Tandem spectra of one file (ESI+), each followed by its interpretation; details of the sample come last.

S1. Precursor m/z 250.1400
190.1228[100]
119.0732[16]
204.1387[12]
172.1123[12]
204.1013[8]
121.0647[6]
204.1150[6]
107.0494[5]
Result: Unknown. Eluted at 6.2 min.

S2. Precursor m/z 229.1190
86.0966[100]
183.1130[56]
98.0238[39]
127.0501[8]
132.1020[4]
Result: Ion C10H17N2O4+, likely [M+H]+ of C10H16N2O4; structure open. Class: Carboxylic acids and derivatives. Eluted at 6.3 min.
Ranked candidates for C10H16N2O4 [M+H]+: CC(C)CC(NC(=O)C=CC(N)=O)C(=O)O (in silico): 0.16; CCC(C)C(NC(=O)C=CC(N)=O)C(=O)O (in silico): 0.05; other: 0.79
Peak formulas, by exact mass: 86.0966: C5H12N+ (loss of C5H5NO4); 98.0238: C4H4NO2+ (loss of C6H13NO2); 127.0501: C5H7N2O2+ (loss of C5H10O2); 132.1020: C6H14NO2+ (loss of C4H3NO2); 183.1130: C9H15N2O2+ (loss of CH2O2)

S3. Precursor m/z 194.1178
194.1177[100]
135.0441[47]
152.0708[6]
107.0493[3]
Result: Composition C11H16NO2+; not identified further. Eluted at 6.4 min.
Ranked candidates for C11H16NO2 [M]+: (4-carboxyphenyl)methyl-trimethylazanium, C[N+](C)(C)Cc1ccc(C(=O)O)cc1: 0.15; C[N+](C)(C)CC(=O)c1ccc(O)cc1 (in silico): 0.07; other: 0.78
Peak formulas, by exact mass: 107.0493: C7H7O+ (loss of C4H9NO); 135.0441: C8H7O2+ (loss of C3H9N); 152.0708: C8H10NO2+ (loss of C3H6); 194.1177: precursor

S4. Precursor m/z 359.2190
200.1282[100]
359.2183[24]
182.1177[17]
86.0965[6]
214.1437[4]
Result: Ion C17H31N2O6+, likely [M+H]+ of C17H30N2O6; structure open. Eluted at 6.4 min.
Peak formulas, by exact mass: 86.0965: C5H12N+; 182.1177: C10H16NO2+ (loss of C7H15NO4); 200.1282: C10H18NO3+ (loss of C7H13NO3); 214.1437: C11H20NO3+ (loss of C6H11NO3); 359.2183: precursor

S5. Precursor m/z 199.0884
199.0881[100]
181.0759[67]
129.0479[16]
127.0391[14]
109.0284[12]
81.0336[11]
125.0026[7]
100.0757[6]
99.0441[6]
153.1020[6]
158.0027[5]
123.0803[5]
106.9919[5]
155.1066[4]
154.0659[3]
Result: Not annotated. Eluted at 6.4 min.

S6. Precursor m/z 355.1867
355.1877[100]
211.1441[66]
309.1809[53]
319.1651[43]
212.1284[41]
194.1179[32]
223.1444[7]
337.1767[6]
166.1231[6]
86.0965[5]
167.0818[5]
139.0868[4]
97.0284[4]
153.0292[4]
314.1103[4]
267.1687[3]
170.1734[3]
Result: Ion C17H27N2O6+, likely [M+H]+ of C17H26N2O6; structure open. Eluted at 6.5 min.
Ranked candidates for C17H26N2O6 [M+H]+: CC(C)CC1C(=O)N2CCCC2C2(O)OC(C(=O)O)(C(C)C)C(=O)N12: 0.27; other: 0.73
Peak formulas, by exact mass: 86.0965: C5H12N+; 97.0284: C5H5O2+; 139.0868: C7H11N2O+; 153.0292: C6H5N2O3+; 166.1231: C10H16NO+ (loss of C7H11NO5); 167.0818: C8H11N2O2+ (loss of C9H16O4); 194.1179: C11H16NO2+ (loss of C6H11NO4); 211.1441: C11H19N2O2+ (loss of C6H8O4); 212.1284: C11H18NO3+ (loss of C6H9NO3); 223.1444: C12H19N2O2+ (loss of C5H8O4); 309.1809: C16H25N2O4+ (loss of CH2O2); 319.1651: C17H23N2O4+ (loss of 2 H2O); 337.1767: C17H25N2O5+ (loss of H2O); 355.1877: precursor

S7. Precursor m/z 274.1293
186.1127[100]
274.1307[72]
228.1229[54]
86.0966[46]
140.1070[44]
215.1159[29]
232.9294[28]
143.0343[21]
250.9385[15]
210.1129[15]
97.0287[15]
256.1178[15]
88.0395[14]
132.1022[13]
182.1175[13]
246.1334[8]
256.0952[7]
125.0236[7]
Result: Composition C12H20NO6+; not identified further. Eluted at 6.6 min.
Peak formulas, by exact mass: 86.0966: C5H12N+ (loss of C7H8O6); 88.0395: C3H6NO2+ (loss of C9H14O4); 97.0287: C5H5O2+ (loss of C7H15NO4); 125.0236: C6H5O3+ (loss of C6H15NO3); 132.1022: C6H14NO2+ (loss of C6H6O4); 140.1070: C8H14NO+ (loss of C4H6O5); 143.0343: C6H7O4+ (loss of C6H13NO2); 182.1175: C10H16NO2+ (loss of C2H4O4); 186.1127: C9H16NO3+ (loss of C3H4O3); 210.1129: C11H16NO3+ (loss of CH2O2 + H2O); 228.1229: C11H18NO4+ (loss of CH2O2); 246.1334: C11H20NO5+ (loss of CO); 256.1178: C12H18NO5+ (loss of H2O); 274.1307: precursor

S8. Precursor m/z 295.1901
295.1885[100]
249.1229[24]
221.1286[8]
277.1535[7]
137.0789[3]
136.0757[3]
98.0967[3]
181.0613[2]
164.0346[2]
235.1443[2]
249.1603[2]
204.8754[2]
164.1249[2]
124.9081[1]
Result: No annotation. Eluted at 6.8 min.

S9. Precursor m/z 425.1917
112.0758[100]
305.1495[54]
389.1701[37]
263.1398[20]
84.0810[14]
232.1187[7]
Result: Ion C20H29N2O8+, likely [M+H]+ of C20H28N2O8; structure open. Eluted at 6.8 min.
Peak formulas, by exact mass: 84.0810: C5H10N+; 112.0758: C6H10NO+; 232.1187: C10H18NO5+ (loss of C10H11NO3); 263.1398: C14H19N2O3+ (loss of C6H10O5); 305.1495: C16H21N2O4+ (loss of C4H8O4); 389.1701: C20H25N2O6+ (loss of 2 H2O)

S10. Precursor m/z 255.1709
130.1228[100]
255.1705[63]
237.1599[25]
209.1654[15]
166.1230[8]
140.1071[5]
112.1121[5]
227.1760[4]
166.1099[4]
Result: Ion C13H23N2O3+, likely [M+H]+ of C13H22N2O3; structure open. Eluted at 6.9 min.
Peak formulas, by exact mass: 112.1121: C7H14N+ (loss of C6H9NO3); 130.1228: C7H16NO+ (loss of C6H7NO2); 140.1071: C8H14NO+ (loss of C5H9NO2); 166.1230: C10H16NO+ (loss of C3H7NO2); 209.1654: C12H21N2O+ (loss of CH2O2); 227.1760: C12H23N2O2+ (loss of CO); 237.1599: C13H21N2O2+ (loss of H2O); 255.1705: precursor

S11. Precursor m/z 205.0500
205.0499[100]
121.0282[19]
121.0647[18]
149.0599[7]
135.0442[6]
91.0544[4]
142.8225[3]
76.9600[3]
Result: Ion C11H9O4+, likely [M+H]+ of C11H8O4; structure open. Eluted at 7.0 min.
Peak formulas, by exact mass: 91.0544: C7H7+ (loss of C4H2O4); 121.0282: C7H5O2+ (loss of C4H4O2); 121.0647: C8H9O+ (loss of C3O3); 135.0442: C8H7O2+ (loss of C3H2O2); 149.0599: C9H9O2+ (loss of C2O2); 205.0499: precursor

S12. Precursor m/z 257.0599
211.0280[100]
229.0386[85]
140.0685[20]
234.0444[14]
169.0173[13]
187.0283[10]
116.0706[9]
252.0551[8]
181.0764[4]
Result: Unknown. Eluted at 7.0 min.

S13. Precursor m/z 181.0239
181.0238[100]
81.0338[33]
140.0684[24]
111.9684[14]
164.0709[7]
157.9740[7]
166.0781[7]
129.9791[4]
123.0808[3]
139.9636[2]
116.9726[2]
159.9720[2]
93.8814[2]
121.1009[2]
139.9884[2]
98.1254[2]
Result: No annotation. Eluted at 7.0 min.

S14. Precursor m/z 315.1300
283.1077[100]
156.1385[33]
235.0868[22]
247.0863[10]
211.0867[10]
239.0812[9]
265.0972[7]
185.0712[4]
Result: No annotation. Eluted at 7.1 min.

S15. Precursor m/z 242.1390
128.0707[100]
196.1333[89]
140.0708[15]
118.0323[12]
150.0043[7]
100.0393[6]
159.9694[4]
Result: Ion C12H20NO4+, likely [M+H]+ of C12H19NO4; structure open. Class: Carboxylic acids and derivatives. Eluted at 7.4 min.
Ranked candidates for C12H19NO4 [M+H]+: 2-(3-ethyl-4-hydroxy-5-oxo-2H-pyrrol-1-yl)hexanoic acid, CCCCC(C(=O)O)N1CC(CC)=C(O)C1=O: 0.05; 4-methyl-2-(4-methyl-2,6-dioxopiperidin-1-yl)pentanoic acid, CC(C)CC(C(=O)O)N1C(=O)CC(C)CC1=O: 0.05; 2-(2,7-dioxoazepan-1-yl)-3-methylpentanoic acid, CCC(C)C(C(=O)O)N1C(=O)CCCCC1=O: 0.04; CC(=O)C1CCC(=O)N1C(CC(C)C)C(=O)O (in silico): 0.04; other: 0.82
Peak formulas, by exact mass: 100.0393: C4H6NO2+ (loss of C8H14O2); 128.0707: C6H10NO2+ (loss of C6H10O2); 140.0708: C7H10NO2+ (loss of C5H10O2); 196.1333: C11H18NO2+ (loss of CH2O2)

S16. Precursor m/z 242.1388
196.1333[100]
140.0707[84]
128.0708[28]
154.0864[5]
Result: Ion C12H20NO4+, likely [M+H]+ of C12H19NO4; structure open. Eluted at 7.5 min.
Ranked candidates for C12H19NO4 [M+H]+: 2-(3-ethyl-4-hydroxy-5-oxo-2H-pyrrol-1-yl)hexanoic acid, CCCCC(C(=O)O)N1CC(CC)=C(O)C1=O: 0.05; 4-methyl-2-(4-methyl-2,6-dioxopiperidin-1-yl)pentanoic acid, CC(C)CC(C(=O)O)N1C(=O)CC(C)CC1=O: 0.05; 2-(2,7-dioxoazepan-1-yl)-3-methylpentanoic acid, CCC(C)C(C(=O)O)N1C(=O)CCCCC1=O: 0.04; CC(=O)C1CCC(=O)N1C(CC(C)C)C(=O)O (in silico): 0.04; other: 0.82
Peak formulas, by exact mass: 128.0708: C6H10NO2+ (loss of C6H10O2); 140.0707: C7H10NO2+ (loss of C5H10O2); 154.0864: C8H12NO2+ (loss of C4H8O2); 196.1333: C11H18NO2+ (loss of CH2O2)

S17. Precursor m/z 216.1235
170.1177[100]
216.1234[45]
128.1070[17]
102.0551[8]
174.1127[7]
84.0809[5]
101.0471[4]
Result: Ion C10H18NO4+, likely [M+H]+ of C10H17NO4; structure open. Eluted at 7.5 min.
Peak formulas, by exact mass: 84.0809: C5H10N+ (loss of C5H8O4); 102.0551: C4H8NO2+ (loss of C6H10O2); 128.1070: C7H14NO+ (loss of C3H4O3); 170.1177: C9H16NO2+ (loss of CH2O2); 174.1127: C8H16NO3+ (loss of C2H2O); 216.1234: precursor

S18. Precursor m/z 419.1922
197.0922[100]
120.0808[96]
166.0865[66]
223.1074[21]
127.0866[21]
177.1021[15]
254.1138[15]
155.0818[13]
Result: Ion C20H27N4O6+, likely [M+H]+ of C20H26N4O6; structure open. Eluted at 7.6 min.
Peak formulas, by exact mass: 120.0808: C8H10N+; 127.0866: C6H11N2O+; 155.0818: C7H11N2O2+; 166.0865: C9H12NO2+; 177.1021: C10H13N2O+; 197.0922: C9H13N2O3+; 223.1074: C11H15N2O3+ (loss of C9H12N2O3); 254.1138: C11H16N3O4+ (loss of C9H11NO2)

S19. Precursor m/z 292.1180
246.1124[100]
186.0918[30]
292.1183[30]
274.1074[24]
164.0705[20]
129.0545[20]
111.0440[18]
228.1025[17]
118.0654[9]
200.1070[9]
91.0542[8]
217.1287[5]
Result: Composition C15H18NO5+; not identified further. Eluted at 7.7 min.
Peak formulas, by exact mass: 91.0542: C7H7+; 111.0440: C6H7O2+ (loss of C9H11NO3); 118.0654: C8H8N+ (loss of C7H10O5); 129.0545: C6H9O3+ (loss of C9H9NO2); 164.0705: C9H10NO2+ (loss of C6H8O3); 186.0918: C12H12NO+ (loss of C3H6O4); 200.1070: C13H14NO+ (loss of C2H4O4); 228.1025: C14H14NO2+ (loss of CH2O2 + H2O); 246.1124: C14H16NO3+ (loss of CH2O2); 274.1074: C15H16NO4+ (loss of H2O); 292.1183: precursor

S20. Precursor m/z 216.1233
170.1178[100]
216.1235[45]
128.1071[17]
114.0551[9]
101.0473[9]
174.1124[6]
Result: Ion C10H18NO4+, likely [M+H]+ of C10H17NO4; structure open. Class: Carboxylic acids and derivatives. Eluted at 7.7 min.
Peak formulas, by exact mass: 114.0551: C5H8NO2+ (loss of C5H10O2); 128.1071: C7H14NO+ (loss of C3H4O3); 170.1178: C9H16NO2+ (loss of CH2O2); 174.1124: C8H16NO3+ (loss of C2H2O); 216.1235: precursor

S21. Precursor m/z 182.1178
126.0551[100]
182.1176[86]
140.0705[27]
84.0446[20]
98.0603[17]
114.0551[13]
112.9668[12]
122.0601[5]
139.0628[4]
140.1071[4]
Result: Ion C10H16NO2+, likely [M+H]+ of C10H15NO2; structure open. Eluted at 7.7 min.
Peak formulas, by exact mass: 84.0446: C4H6NO+ (loss of C6H10O); 98.0603: C5H8NO+ (loss of C5H8O); 114.0551: C5H8NO2+ (loss of C5H8); 122.0601: C7H8NO+ (loss of C3H8O); 126.0551: C6H8NO2+ (loss of C4H8); 140.0705: C7H10NO2+ (loss of C3H6); 140.1071: C8H14NO+ (loss of C2H2O); 182.1176: precursor

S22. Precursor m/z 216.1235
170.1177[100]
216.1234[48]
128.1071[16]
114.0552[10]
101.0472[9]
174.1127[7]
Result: Ion C10H18NO4+, likely [M+H]+ of C10H17NO4; structure open. Class: Carboxylic acids and derivatives. Eluted at 7.7 min.
Peak formulas, by exact mass: 114.0552: C5H8NO2+ (loss of C5H10O2); 128.1071: C7H14NO+ (loss of C3H4O3); 170.1177: C9H16NO2+ (loss of CH2O2); 174.1127: C8H16NO3+ (loss of C2H2O); 216.1234: precursor

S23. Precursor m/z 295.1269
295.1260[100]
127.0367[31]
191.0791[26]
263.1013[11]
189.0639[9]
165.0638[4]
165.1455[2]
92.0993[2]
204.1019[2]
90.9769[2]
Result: No annotation. Eluted at 7.8 min.

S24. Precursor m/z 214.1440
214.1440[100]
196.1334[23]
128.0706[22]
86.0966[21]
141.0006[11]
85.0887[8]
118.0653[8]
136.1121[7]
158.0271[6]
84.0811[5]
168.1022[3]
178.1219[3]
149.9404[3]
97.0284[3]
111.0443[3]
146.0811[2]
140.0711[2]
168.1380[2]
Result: Ion C11H20NO3+, likely [M+H]+ of C11H19NO3; structure open. Eluted at 7.9 min.
Peak formulas, by exact mass: 84.0811: C5H10N+ (loss of C6H10O3); 86.0966: C5H12N+ (loss of C6H8O3); 97.0284: C5H5O2+ (loss of C6H15NO); 111.0443: C6H7O2+ (loss of C5H13NO); 118.0653: C8H8N+ (loss of C3H12O3); 128.0706: C6H10NO2+ (loss of C5H10O); 136.1121: C9H14N+ (loss of C2H6O3); 140.0711: C7H10NO2+ (loss of C4H10O); 146.0811: C6H12NO3+ (loss of C5H8); 168.1022: C9H14NO2+ (loss of C2H6O); 168.1380: C10H18NO+ (loss of CH2O2); 178.1219: C11H16NO+ (loss of 2 H2O); 196.1334: C11H18NO2+ (loss of H2O); 214.1440: precursor

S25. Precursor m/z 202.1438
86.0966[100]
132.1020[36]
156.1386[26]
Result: Ion C10H20NO3+, likely [M+H]+ of C10H19NO3; structure open. Eluted at 8.0 min.
Peak formulas, by exact mass: 86.0966: C5H12N+ (loss of C5H8O3); 132.1020: C6H14NO2+ (loss of C4H6O); 156.1386: C9H18NO+ (loss of CH2O2)

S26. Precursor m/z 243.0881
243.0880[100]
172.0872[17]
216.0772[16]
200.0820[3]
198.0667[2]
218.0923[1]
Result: C12H10N4O2, seen as [M+H]+; assigned to lumichrome, Cc1cc2nc3[nH]c(=O)[nH]c(=O)c3nc2cc1C. Eluted at 8.0 min.
Ranked candidates for C12H10N4O2 [M+H]+: lumichrome, Cc1cc2nc3[nH]c(=O)[nH]c(=O)c3nc2cc1C: 0.95; other: 0.05
Peak formulas, by exact mass: 172.0872: C10H10N3+ (loss of C2HNO2); 198.0667: C11H8N3O+ (loss of CH3NO); 200.0820: C11H10N3O+ (loss of HNCO); 216.0772: C11H10N3O2+ (loss of HCN); 243.0880: precursor

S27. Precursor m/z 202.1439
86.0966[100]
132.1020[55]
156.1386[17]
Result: Ion C10H20NO3+, likely [M+H]+ of C10H19NO3; structure open. Eluted at 8.1 min.
Peak formulas, by exact mass: 86.0966: C5H12N+ (loss of C5H8O3); 132.1020: C6H14NO2+ (loss of C4H6O); 156.1386: C9H18NO+ (loss of CH2O2)

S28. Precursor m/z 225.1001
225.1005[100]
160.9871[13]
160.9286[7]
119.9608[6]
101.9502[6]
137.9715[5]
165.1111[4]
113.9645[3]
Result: Not annotated. Eluted at 8.2 min.

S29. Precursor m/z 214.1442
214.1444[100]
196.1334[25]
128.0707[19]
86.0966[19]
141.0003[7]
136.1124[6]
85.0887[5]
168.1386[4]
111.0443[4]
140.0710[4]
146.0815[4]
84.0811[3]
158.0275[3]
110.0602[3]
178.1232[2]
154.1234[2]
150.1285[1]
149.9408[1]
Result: Ion C11H20NO3+, likely [M+H]+ of C11H19NO3; structure open. Eluted at 8.2 min.
Peak formulas, by exact mass: 84.0811: C5H10N+ (loss of C6H10O3); 86.0966: C5H12N+ (loss of C6H8O3); 110.0602: C6H8NO+ (loss of C5H12O2); 111.0443: C6H7O2+ (loss of C5H13NO); 128.0707: C6H10NO2+ (loss of C5H10O); 136.1124: C9H14N+ (loss of C2H6O3); 140.0710: C7H10NO2+ (loss of C4H10O); 146.0815: C6H12NO3+ (loss of C5H8); 150.1285: C10H16N+ (loss of CH2O2 + H2O); 154.1234: C9H16NO+ (loss of C2H4O2); 168.1386: C10H18NO+ (loss of CH2O2); 178.1232: C11H16NO+ (loss of 2 H2O); 196.1334: C11H18NO2+ (loss of H2O); 214.1444: precursor

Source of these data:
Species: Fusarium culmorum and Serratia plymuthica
Acquired on: Q-Exactive
Study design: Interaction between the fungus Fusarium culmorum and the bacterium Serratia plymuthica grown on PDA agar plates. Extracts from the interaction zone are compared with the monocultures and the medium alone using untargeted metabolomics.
Preparation in this study: Extracts from PDA agar plates; untargeted LC-MS/MS on a Q-Exactive.
Medium: PDA agar
Treatment: co-culture interaction zone
Title: Fusarium - Serratia Interaction
Tags: Fusarium, Serratia, Microbial Interaction, Non-targted Metabolomics
